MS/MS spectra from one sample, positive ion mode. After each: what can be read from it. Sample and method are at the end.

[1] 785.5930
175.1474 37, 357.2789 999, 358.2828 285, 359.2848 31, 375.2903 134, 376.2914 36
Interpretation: The ion is C48H81O8+. Class: Steroids and steroid derivatives. RT 5.2 min.
Assigned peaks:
m/z 357.2789 C24H37O2+
m/z 375.2903 C24H39O3+

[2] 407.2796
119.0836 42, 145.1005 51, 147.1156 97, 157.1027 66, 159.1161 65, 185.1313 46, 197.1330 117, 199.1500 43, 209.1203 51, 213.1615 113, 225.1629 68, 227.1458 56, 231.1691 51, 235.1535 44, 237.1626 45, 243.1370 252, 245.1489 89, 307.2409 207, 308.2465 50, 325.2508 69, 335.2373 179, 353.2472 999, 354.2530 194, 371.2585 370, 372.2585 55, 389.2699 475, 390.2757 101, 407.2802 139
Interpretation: Formula C24H38O5, ion [M+H]+. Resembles 3-alpha-7-beta-12-keto (CC(CCC(=O)O)C1CCC2C3C(O)CC4CC(O)CCC4(C)C3CC(=O)C12C) but not peak for peak; possibly an isomer. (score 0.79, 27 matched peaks). RT 4.2 min.
Assigned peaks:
m/z 145.1005 C11H13+
m/z 147.1156 C11H15+
m/z 159.1161 C12H15+
m/z 185.1313 C14H17+
m/z 197.1330 C15H17+
m/z 307.2409 C23H31+ loss of CH8O5
m/z 335.2373 C24H31O+ loss of H8O4
m/z 353.2472 C24H33O2+ loss of 3 H2O
m/z 371.2585 C24H35O3+ loss of 2 H2O
m/z 389.2699 C24H37O4+ loss of H2O
m/z 407.2802 precursor

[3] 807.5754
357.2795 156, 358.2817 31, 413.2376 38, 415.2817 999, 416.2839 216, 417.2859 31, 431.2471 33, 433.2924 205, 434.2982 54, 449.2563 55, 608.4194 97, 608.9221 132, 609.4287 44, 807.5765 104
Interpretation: The ion is C48H80NaO8+. RT 5.3 min.
Assigned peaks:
m/z 449.2563 C25H37O7+
m/z 807.5765 precursor

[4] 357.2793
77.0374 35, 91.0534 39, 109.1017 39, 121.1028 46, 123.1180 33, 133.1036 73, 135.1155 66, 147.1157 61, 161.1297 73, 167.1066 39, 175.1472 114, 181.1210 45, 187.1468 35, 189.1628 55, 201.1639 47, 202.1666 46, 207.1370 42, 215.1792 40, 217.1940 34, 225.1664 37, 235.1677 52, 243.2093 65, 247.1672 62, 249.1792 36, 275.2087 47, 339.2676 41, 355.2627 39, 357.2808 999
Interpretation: The ion is C24H37O2+. RT 4.9 min.
Assigned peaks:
m/z 77.0374 C6H5+
m/z 91.0534 C7H7+
m/z 109.1017 C8H13+
m/z 123.1180 C9H15+
m/z 147.1157 C11H15+
m/z 167.1066 C10H15O2+ loss of C14H22
m/z 175.1472 C13H19+ loss of C11H18O2
m/z 181.1210 C11H17O2+ loss of C13H20
m/z 187.1468 C14H19+ loss of C10H18O2
m/z 189.1628 C14H21+ loss of C10H16O2
m/z 201.1639 C15H21+ loss of C9H16O2
m/z 207.1370 C13H19O2+ loss of C11H18
m/z 215.1792 C16H23+ loss of C8H14O2
m/z 217.1940 C16H25+ loss of C8H12O2
m/z 235.1677 C15H23O2+ loss of C9H14
m/z 243.2093 C18H27+ loss of C6H10O2
m/z 339.2676 C24H35O+ loss of H2O
m/z 357.2808 precursor

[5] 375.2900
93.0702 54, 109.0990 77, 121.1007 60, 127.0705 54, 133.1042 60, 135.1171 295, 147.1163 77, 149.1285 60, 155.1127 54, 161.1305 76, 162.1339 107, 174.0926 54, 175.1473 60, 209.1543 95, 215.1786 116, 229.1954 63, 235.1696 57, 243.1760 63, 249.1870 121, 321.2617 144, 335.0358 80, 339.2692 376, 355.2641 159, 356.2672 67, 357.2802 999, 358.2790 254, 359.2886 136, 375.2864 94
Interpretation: The ion is C24H39O3+. RT 4.9 min.
Assigned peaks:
m/z 93.0702 C7H9+
m/z 121.1007 C9H13+
m/z 135.1171 C10H15+
m/z 147.1163 C11H15+
m/z 175.1473 C13H19+
m/z 209.1543 C13H21O2+ loss of C11H18O
m/z 215.1786 C16H23+ loss of C8H16O3
m/z 229.1954 C17H25+ loss of C7H14O3
m/z 235.1696 C15H23O2+ loss of C9H16O
m/z 243.1760 C17H23O+ loss of C7H16O2
m/z 249.1870 C16H25O2+ loss of C8H14O
m/z 339.2692 C24H35O+ loss of 2 H2O
m/z 357.2802 C24H37O2+ loss of H2O
m/z 375.2864 precursor

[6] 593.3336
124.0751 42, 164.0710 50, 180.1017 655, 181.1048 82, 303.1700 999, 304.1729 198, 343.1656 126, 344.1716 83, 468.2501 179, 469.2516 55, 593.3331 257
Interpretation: Likely formula C33H44N4O6 ([M+H]+, ion C33H45N4O6+). RT 4.6 min.
Assigned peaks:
m/z 124.0751 C7H10NO+
m/z 164.0710 C9H10NO2+
m/z 180.1017 C10H14NO2+
m/z 303.1700 C17H23N2O3+
m/z 343.1656 C19H23N2O4+
m/z 593.3331 precursor
Chance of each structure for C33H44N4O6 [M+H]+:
Urobilinogen, CCC1=C(C)C(Cc2[nH]c(Cc3[nH]c(CC4NC(=O)C(C)=C4CC)c(C)c3CCC(=O)O)c(CCC(=O)O)c2C)NC1=O 47%
CCC1=C(C)C(Cc2[nH]c(Cc3[nH]c(CC4NC(=O)C(CC)=C4C)c(C)c3CCC(=O)O)c(CCC(=O)O)c2C)NC1=O 14%
none of these 39%

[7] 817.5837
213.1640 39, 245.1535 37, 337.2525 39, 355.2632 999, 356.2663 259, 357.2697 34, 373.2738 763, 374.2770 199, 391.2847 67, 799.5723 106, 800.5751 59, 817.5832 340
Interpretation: The ion is C48H81O10+. RT 4.5 min.
Assigned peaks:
m/z 355.2632 C24H35O2+
m/z 373.2738 C24H37O3+
m/z 391.2847 C24H39O4+
m/z 799.5723 C48H79O9+ loss of H2O
m/z 817.5832 precursor

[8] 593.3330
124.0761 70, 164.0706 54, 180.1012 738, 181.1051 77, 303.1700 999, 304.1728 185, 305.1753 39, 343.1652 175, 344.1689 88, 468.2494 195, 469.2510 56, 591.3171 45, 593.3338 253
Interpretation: Likely formula C33H44N4O6 ([M+H]+, ion C33H45N4O6+). Class: Tetrapyrroles and derivatives. RT 4.6 min.
Assigned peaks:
m/z 124.0761 C7H10NO+
m/z 164.0706 C9H10NO2+
m/z 180.1012 C10H14NO2+
m/z 303.1700 C17H23N2O3+
m/z 343.1652 C19H23N2O4+
m/z 468.2494 C26H34N3O5+ loss of C7H11NO
m/z 593.3338 precursor
Chance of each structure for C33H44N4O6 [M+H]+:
Urobilinogen, CCC1=C(C)C(Cc2[nH]c(Cc3[nH]c(CC4NC(=O)C(C)=C4CC)c(C)c3CCC(=O)O)c(CCC(=O)O)c2C)NC1=O 47%
CCC1=C(C)C(Cc2[nH]c(Cc3[nH]c(CC4NC(=O)C(CC)=C4C)c(C)c3CCC(=O)O)c(CCC(=O)O)c2C)NC1=O 14%
none of these 39%

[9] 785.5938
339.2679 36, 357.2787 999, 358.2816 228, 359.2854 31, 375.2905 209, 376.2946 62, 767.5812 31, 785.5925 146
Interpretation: The ion is C48H81O8+. RT 5.3 min.
Assigned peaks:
m/z 357.2787 C24H37O2+
m/z 375.2905 C24H39O3+
m/z 785.5925 precursor

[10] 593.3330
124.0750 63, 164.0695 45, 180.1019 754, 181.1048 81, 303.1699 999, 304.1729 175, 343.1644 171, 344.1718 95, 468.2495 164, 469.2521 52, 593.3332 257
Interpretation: Likely formula C33H44N4O6 ([M+H]+, ion C33H45N4O6+). Class: Tetrapyrroles and derivatives. RT 4.6 min.
Assigned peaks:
m/z 124.0750 C7H10NO+
m/z 180.1019 C10H14NO2+
m/z 303.1699 C17H23N2O3+
m/z 343.1644 C19H23N2O4+
m/z 468.2495 C26H34N3O5+ loss of C7H11NO
m/z 593.3332 precursor
Chance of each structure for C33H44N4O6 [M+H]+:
Urobilinogen, CCC1=C(C)C(Cc2[nH]c(Cc3[nH]c(CC4NC(=O)C(C)=C4CC)c(C)c3CCC(=O)O)c(CCC(=O)O)c2C)NC1=O 47%
CCC1=C(C)C(Cc2[nH]c(Cc3[nH]c(CC4NC(=O)C(CC)=C4C)c(C)c3CCC(=O)O)c(CCC(=O)O)c2C)NC1=O 14%
none of these 39%

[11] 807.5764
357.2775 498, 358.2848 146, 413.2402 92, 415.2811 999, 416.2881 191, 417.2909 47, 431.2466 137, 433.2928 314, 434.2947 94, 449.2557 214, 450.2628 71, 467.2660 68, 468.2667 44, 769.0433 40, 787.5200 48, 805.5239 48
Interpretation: The ion is C48H80NaO8+. RT 5.2 min.
Assigned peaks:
m/z 431.2466 C25H35O6+
m/z 449.2557 C25H37O7+
m/z 467.2660 C25H39O8+

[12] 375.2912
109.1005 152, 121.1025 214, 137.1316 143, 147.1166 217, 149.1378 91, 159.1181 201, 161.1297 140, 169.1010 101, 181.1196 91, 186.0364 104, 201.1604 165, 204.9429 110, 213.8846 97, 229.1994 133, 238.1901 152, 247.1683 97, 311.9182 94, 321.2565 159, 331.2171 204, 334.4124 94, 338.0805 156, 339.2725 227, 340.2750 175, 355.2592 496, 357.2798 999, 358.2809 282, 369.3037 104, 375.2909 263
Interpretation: The ion is C24H39O3+. RT 4.9 min.
Assigned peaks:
m/z 109.1005 C8H13+
m/z 121.1025 C9H13+
m/z 137.1316 C10H17+
m/z 147.1166 C11H15+
m/z 159.1181 C12H15+
m/z 169.1010 C13H13+
m/z 247.1683 C16H23O2+ loss of C8H16O
m/z 321.2565 C24H33+ loss of 3 H2O
m/z 357.2798 C24H37O2+ loss of H2O
m/z 375.2909 precursor

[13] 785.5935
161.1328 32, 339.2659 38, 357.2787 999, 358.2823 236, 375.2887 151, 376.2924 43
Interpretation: The ion is C48H81O8+. RT 5.2 min.
Assigned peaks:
m/z 357.2787 C24H37O2+
m/z 375.2887 C24H39O3+

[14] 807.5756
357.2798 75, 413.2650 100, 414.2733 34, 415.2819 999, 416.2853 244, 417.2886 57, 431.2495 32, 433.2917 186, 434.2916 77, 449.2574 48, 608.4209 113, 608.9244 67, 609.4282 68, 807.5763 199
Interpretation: The ion is C48H80NaO8+. RT 5.3 min.
Assigned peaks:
m/z 357.2798 C24H37O2+
m/z 413.2650 C24H38NaO4+
m/z 807.5763 precursor

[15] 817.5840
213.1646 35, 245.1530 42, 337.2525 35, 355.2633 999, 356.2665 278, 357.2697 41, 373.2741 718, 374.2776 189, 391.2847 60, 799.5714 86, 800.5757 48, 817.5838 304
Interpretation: The ion is C48H81O10+. RT 4.6 min.
Assigned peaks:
m/z 245.1530 C16H21O2+
m/z 355.2633 C24H35O2+
m/z 373.2741 C24H37O3+
m/z 391.2847 C24H39O4+
m/z 799.5714 C48H79O9+ loss of H2O
m/z 817.5838 precursor
Chance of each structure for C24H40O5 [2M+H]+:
cholic acid, CC(CCC(=O)O)C1CCC2C3C(O)CC4CC(O)CCC4(C)C3CC(O)C12C 30%
none of these 70%

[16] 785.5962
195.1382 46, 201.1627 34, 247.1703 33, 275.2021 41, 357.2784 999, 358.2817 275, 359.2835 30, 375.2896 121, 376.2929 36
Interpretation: The ion is C48H81O8+. RT 5.2 min.
Assigned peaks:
m/z 195.1382 C12H19O2+
m/z 275.2021 C18H27O2+
m/z 357.2784 C24H37O2+
m/z 375.2896 C24H39O3+

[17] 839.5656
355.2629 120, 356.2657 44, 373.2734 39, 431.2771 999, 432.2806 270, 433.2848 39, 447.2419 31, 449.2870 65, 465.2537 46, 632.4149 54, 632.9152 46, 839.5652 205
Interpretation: The ion is C48H80NaO10+. Class: Steroids and steroid derivatives. RT 4.5 min.

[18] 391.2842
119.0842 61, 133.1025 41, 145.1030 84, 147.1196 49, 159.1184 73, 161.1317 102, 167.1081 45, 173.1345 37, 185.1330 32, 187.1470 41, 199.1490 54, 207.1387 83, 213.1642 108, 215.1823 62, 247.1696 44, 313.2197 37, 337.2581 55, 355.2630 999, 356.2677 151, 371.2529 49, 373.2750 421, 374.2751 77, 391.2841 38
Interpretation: The ion is C24H39O4+. RT 4.5 min.
Assigned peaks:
m/z 133.1025 C10H13+
m/z 161.1317 C12H17+
m/z 167.1081 C10H15O2+
m/z 187.1470 C14H19+
m/z 199.1490 C15H19+ loss of C9H20O4
m/z 207.1387 C13H19O2+ loss of C11H20O2
m/z 213.1642 C16H21+ loss of C8H18O4
m/z 247.1696 C16H23O2+ loss of C8H16O2
m/z 355.2630 C24H35O2+ loss of 2 H2O
m/z 373.2750 C24H37O3+ loss of H2O
m/z 391.2841 precursor

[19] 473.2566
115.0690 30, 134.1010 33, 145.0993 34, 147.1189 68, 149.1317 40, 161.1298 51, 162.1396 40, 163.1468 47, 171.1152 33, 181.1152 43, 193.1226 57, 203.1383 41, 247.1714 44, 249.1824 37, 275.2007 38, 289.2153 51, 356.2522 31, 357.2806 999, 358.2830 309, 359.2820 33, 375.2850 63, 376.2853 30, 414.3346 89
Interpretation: [M+H]+ of C24H40O7S: Ursodeoxycholic acid 3-sulfate, CC(CCC(=O)O)C1CCC2C3C(O)CC4CC(OS(=O)(=O)O)CCC4(C)C3CCC12C, or an isomer much like it. RT 4.4 min.
Assigned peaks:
m/z 149.1317 C11H17+
m/z 193.1226 C12H17O2+
m/z 247.1714 C13H27O2S+
m/z 289.2153 C19H29O2+ loss of C5H12O5S
m/z 357.2806 C21H41O2S+ loss of C3O5
Chance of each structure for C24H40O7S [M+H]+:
Ursodeoxycholic acid 3-sulfate, CC(CCC(=O)O)C1CCC2C3C(O)CC4CC(OS(=O)(=O)O)CCC4(C)C3CCC12C 18%
Chenodeoxycholic acid sulfate, CC(CCC(=O)O)C1CCC2C3C(OS(=O)(=O)O)CC4CC(O)CCC4(C)C3CCC12C 8%
deoxycholic acid 12-sulfate, CC(CCC(=O)O)C1CCC2C3CCC4CC(O)CCC4(C)C3CC(OS(=O)(=O)O)C12C 4%
none of these 70%

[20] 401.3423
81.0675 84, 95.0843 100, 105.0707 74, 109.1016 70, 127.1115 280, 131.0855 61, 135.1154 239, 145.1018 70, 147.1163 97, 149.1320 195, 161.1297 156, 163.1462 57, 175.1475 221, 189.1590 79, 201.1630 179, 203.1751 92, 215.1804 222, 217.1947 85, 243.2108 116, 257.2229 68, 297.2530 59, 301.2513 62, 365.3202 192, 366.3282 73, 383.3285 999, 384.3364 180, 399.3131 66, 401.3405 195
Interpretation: The ion is C27H45O2+. RT 5.3 min.
Assigned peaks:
m/z 95.0843 C7H11+
m/z 105.0707 C8H9+
m/z 109.1016 C8H13+
m/z 127.1115 C8H15O+
m/z 131.0855 C10H11+
m/z 145.1018 C11H13+
m/z 147.1163 C11H15+
m/z 149.1320 C11H17+
m/z 175.1475 C13H19+
m/z 201.1630 C15H21+
m/z 215.1804 C16H23+ loss of C11H22O2
m/z 217.1947 C16H25+ loss of C11H20O2
m/z 243.2108 C18H27+ loss of C9H18O2
m/z 301.2513 C21H33O+ loss of C6H12O
m/z 365.3202 C27H41+ loss of 2 H2O
m/z 383.3285 C27H43O+ loss of H2O
m/z 401.3405 precursor
Chance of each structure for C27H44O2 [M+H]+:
24-oxocholesterol (LMST01010133), CC(C)C(=O)CCC(C)C1CCC2C3CC=C4CC(O)CCC4(C)C3CCC12C 26%
CC(C)C(=O)CCC(C)C1CCC2C3C(O)CC4=CCCCC4(C)C3CCC12C 8%
CCCC(=O)CCC(C)C1CCC2C3CC=C4CC(O)CCC4(C)C3CCC12C 5%
CC(C)C(=O)CCC(C)C1CCC2C3CC=C4CCCC(O)C4(C)C3CCC12C 4%
CC(CCC(O)C1(C)CO1)C1CCC2C3CC=C4CCCCC4(C)C3CCC12C 3%
none of these 54%

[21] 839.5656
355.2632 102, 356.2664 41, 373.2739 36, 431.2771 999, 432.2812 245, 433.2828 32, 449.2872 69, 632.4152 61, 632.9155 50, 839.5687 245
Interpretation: The ion is C48H80NaO10+. RT 4.6 min.

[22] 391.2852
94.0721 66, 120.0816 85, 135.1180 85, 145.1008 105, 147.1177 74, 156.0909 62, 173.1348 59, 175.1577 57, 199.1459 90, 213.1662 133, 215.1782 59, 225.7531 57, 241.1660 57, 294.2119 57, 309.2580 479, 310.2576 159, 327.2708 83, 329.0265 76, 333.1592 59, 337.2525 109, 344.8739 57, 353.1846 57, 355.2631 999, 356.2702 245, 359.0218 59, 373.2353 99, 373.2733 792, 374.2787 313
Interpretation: Formula C24H38O4, ion [M+H]+. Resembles 12-Ketolithocholic acid (CC(CCC(=O)O)C1CCC2C3CCC4CC(O)CCC4(C)C3CC(=O)C12C) but not peak for peak; possibly an isomer. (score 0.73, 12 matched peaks). RT 5.0 min.
Assigned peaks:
m/z 145.1008 C11H13+
m/z 215.1782 C16H23+ loss of C8H16O4
m/z 309.2580 C23H33+ loss of CH6O4
m/z 327.2708 C23H35O+ loss of CH2O2 + H2O
m/z 337.2525 C24H33O+ loss of 3 H2O
m/z 355.2631 C24H35O2+ loss of 2 H2O
m/z 373.2733 C24H37O3+ loss of H2O

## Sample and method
Sample origin: Homo sapiens
Instrument: impact
Study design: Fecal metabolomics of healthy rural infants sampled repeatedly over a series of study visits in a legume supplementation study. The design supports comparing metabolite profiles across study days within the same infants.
Sample: extract: ethanol-water (9:1); time: day 24; clinical group: healthy; method: C18 reverse phase, ESI positive, Maxis Impact HD; material: feces
Title: Malawi Legume Study
Tags: Stool, metabolomics
